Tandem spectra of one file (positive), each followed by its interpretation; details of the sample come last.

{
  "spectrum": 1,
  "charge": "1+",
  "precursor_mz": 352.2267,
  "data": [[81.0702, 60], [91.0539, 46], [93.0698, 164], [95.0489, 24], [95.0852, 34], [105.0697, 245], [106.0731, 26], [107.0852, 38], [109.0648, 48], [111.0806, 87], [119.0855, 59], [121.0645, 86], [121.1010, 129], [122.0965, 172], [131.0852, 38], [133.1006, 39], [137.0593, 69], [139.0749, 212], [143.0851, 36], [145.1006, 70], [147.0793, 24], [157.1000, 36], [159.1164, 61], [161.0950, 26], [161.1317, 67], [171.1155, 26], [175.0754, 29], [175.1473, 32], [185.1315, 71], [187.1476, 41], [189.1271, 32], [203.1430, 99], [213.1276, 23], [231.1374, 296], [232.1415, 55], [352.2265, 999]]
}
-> Ion C23H30NO2+, likely [M+H]+ of C23H29NO2; structure open. Confidence 0.91. RT = 10.2 min

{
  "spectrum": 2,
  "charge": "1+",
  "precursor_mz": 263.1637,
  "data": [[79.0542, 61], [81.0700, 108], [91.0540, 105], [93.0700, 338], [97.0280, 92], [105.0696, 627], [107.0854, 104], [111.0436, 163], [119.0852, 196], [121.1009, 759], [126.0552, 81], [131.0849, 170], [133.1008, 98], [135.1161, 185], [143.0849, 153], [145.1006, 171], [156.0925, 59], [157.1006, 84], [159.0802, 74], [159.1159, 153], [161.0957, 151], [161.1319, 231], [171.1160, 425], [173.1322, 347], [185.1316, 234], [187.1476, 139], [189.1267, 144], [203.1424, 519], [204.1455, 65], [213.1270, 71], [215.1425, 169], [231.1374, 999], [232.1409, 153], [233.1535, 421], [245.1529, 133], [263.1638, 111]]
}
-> Assigned ions: 231.1374 C15H19O2+, 203.1424 C14H19O+, 105.0696 C8H9+. Composition C16H23O3+; not identified further. Confidence 1.00. RT = 10.2 min

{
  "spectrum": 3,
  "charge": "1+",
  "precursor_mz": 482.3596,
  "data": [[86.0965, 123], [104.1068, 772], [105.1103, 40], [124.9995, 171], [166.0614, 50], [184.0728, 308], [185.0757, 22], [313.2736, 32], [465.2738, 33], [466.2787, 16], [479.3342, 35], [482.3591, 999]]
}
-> Main product ions: 184.0728 C5H15NO4P+, 124.9995 C2H6O4P+, 104.1068 C5H14NO+, 86.0965 C5H12N+. Lipid LPC O-16:0 (C24H52NO6P, [M+H]+), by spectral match. The spectrum gives chain length, not branching or attachment site. (ether lysophosphatidylcholine). RT = 10.2 min

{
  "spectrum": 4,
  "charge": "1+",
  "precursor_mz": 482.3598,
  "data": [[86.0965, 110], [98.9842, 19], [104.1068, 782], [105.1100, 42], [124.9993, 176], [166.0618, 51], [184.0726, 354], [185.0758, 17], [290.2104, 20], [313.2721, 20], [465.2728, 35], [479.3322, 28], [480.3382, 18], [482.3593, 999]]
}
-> Fragments: 184.0726 C5H15NO4P+, 124.9993 C2H6O4P+, 104.1068 C5H14NO+, 86.0965 C5H12N+. C24H52NO6P, seen as [M+H]+: LPC O-16:0. Branching and the place of the chain on the backbone are not determined. RT = 10.3 min

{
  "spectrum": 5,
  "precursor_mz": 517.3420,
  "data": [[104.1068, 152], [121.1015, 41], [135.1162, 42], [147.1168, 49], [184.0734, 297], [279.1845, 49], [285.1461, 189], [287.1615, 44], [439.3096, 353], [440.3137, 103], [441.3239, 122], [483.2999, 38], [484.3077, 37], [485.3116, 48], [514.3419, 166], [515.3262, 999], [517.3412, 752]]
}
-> No confident match or formula. RT = 10.3 min

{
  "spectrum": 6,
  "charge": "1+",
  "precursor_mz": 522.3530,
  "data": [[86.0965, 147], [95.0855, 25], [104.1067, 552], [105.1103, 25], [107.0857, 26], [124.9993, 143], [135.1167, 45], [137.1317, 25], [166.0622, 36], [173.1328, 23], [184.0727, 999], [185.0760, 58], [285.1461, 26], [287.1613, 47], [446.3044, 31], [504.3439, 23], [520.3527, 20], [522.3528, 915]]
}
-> Fragments: 184.0727 C5H15NO4P+, 124.9993 C2H6O4P+, 104.1067 C5H14NO+, 86.0965 C5H12N+. Lipid: LPC 18:1 (C26H52NO7P, [M+H]+). RT = 10.3 min

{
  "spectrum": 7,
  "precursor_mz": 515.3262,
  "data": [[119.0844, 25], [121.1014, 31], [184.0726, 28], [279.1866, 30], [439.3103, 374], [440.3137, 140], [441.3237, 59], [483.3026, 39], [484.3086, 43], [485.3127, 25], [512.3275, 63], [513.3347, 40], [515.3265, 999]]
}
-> Unassigned. RT = 10.3 min

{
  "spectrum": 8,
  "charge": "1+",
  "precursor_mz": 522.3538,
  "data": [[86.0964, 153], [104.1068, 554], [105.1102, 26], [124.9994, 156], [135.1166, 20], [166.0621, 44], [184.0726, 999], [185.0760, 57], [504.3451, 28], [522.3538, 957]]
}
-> Assigned ions: 184.0726 C5H15NO4P+, 166.0621 C5H13NO3P+, 124.9994 C2H6O4P+, 104.1068 C5H14NO+, 86.0964 C5H12N+. Level 3: LPC 18:1 | C26H52NO7P | [M+H]+. RT = 10.3 min

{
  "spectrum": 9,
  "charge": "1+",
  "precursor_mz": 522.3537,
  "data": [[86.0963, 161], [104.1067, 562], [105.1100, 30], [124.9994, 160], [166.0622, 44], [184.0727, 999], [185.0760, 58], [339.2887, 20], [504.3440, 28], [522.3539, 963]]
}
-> Peaks explained: 184.0727 C5H15NO4P+, 104.1067 C5H14NO+, 86.0963 C5H12N+. Lipid: LPC 18:1 (C26H52NO7P, [M+H]+). RT = 10.3 min

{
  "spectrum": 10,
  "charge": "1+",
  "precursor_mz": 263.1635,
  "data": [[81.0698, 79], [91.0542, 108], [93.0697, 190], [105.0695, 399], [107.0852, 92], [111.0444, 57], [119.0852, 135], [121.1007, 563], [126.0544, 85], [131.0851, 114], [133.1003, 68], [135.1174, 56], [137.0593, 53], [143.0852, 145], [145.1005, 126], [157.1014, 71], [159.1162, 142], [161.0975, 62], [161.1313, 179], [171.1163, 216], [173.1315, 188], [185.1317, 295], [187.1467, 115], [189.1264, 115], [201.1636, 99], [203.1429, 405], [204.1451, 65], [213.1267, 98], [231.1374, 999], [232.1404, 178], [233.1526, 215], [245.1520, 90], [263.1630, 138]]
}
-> Peaks explained: 231.1374 C15H19O2+, 203.1429 C14H19O+, 185.1317 C14H17+, 105.0695 C8H9+. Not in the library, but it fragments like Haageanolide (C=C1C(=O)OC2C=C(C)CCC=C(C)C(O)CC12) offset by +14.0157 = +CH2. 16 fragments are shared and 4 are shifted. That gives C16H22O3 ([M+H]+). The scaffold is a hypothesis. RT = 10.4 min

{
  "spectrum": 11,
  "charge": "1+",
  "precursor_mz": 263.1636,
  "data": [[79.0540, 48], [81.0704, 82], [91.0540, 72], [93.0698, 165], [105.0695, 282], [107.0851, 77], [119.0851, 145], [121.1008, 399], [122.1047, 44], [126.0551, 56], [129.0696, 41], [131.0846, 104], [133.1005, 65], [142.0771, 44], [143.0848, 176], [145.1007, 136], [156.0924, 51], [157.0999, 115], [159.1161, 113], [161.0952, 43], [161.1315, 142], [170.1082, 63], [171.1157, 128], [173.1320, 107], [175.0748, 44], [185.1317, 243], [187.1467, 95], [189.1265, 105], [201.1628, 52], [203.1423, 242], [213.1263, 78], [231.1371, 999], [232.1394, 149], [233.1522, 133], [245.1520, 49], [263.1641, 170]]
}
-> Peaks explained: 231.1371 C15H19O2+, 203.1423 C14H19O+, 185.1317 C14H17+, 143.0848 C11H11+, 105.0695 C8H9+, 93.0698 C7H9+. Composition C16H23O3+; not identified further. Confidence 1.00. RT = 10.4 min

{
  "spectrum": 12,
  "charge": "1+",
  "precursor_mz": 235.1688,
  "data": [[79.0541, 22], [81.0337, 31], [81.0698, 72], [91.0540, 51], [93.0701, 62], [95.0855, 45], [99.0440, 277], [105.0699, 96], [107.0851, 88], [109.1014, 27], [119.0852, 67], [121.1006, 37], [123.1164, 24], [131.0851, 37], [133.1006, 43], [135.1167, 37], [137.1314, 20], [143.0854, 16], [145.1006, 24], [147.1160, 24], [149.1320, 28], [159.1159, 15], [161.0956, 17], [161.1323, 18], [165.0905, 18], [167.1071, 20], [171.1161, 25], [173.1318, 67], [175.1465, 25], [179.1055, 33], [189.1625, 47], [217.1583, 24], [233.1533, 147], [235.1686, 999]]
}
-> Fragments: 107.0851 C8H11+, 105.0699 C8H9+, 99.0440 C5H7O2+, 81.0698 C6H9+. Composition C15H23O2+; not identified further. Confidence 1.00. RT = 10.4 min

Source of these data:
Organism or sample type: Dysidea (sponge)
Study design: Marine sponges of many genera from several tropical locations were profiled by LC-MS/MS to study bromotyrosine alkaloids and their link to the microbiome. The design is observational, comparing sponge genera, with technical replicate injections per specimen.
Setting: Solomon Islands
Method: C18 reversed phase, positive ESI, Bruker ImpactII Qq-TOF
Extract: dichloromethane-methanol (1:1)
Material: frozen sponge tissue
Project: Mass spec data for marine sponges of disparate phylogeny
